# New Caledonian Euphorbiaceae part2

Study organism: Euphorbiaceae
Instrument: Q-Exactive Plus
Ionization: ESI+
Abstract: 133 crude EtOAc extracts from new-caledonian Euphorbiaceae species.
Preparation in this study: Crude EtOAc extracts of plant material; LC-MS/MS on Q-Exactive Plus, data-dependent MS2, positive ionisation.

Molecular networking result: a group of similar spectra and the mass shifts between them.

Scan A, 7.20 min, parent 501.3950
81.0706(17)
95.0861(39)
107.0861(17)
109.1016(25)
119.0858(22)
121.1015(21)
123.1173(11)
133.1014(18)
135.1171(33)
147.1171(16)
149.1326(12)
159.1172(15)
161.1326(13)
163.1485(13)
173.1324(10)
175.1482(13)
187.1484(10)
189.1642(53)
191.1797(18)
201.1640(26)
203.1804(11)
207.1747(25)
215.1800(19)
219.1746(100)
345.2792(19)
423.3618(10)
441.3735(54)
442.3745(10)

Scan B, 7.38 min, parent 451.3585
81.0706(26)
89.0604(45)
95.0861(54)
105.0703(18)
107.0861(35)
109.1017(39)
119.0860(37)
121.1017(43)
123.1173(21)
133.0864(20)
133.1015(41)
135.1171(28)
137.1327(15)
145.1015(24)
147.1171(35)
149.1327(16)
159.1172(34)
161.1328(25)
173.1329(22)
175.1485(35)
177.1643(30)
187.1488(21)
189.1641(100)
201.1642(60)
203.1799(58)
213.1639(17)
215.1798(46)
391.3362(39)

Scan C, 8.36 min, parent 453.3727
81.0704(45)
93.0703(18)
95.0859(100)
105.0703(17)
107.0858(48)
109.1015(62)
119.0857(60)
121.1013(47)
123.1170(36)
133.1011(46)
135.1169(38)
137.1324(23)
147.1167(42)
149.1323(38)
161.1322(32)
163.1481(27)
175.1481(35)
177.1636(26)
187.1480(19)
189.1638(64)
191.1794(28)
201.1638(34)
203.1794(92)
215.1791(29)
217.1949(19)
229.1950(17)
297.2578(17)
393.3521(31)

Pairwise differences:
C = B +H2 (2.0142)
A = C +CH4O2 (48.0224)

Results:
C: Level 2: Katonic acid methyl ester | C31H50O3 | [M+H-H2O]+ | CC1(C)C(O)CCC2(C)C1CCC1(C)C2CC=C2C3CC(C)(C(=O)OC)CCC3(C)CCC21C. (Prenol lipids)
B: C31H48O3, seen as [M+H-H2O]+. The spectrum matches methyl betulonate, C=C(C)C1CCC2(C(=O)OC)CCC3(C)C(CCC4C5(C)CCC(=O)C(C)(C)C5CCC43C)C12 (MSI level 2). Compound class: Lipids and lipid-like molecules / Prenol lipids.
A: Peaks explained: 441.3735 C30H49O2+, 219.1746 C15H23O+. [M+H]+ of C32H52O4; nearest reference CC(=O)OC(C)(C)C1CCC(C)(C2CCC3(C)C2CCC2C4(C)CCC(=O)C(C)(C)C4CCC23C)O1, or a close isomer. Class: Steroids and steroid derivatives.
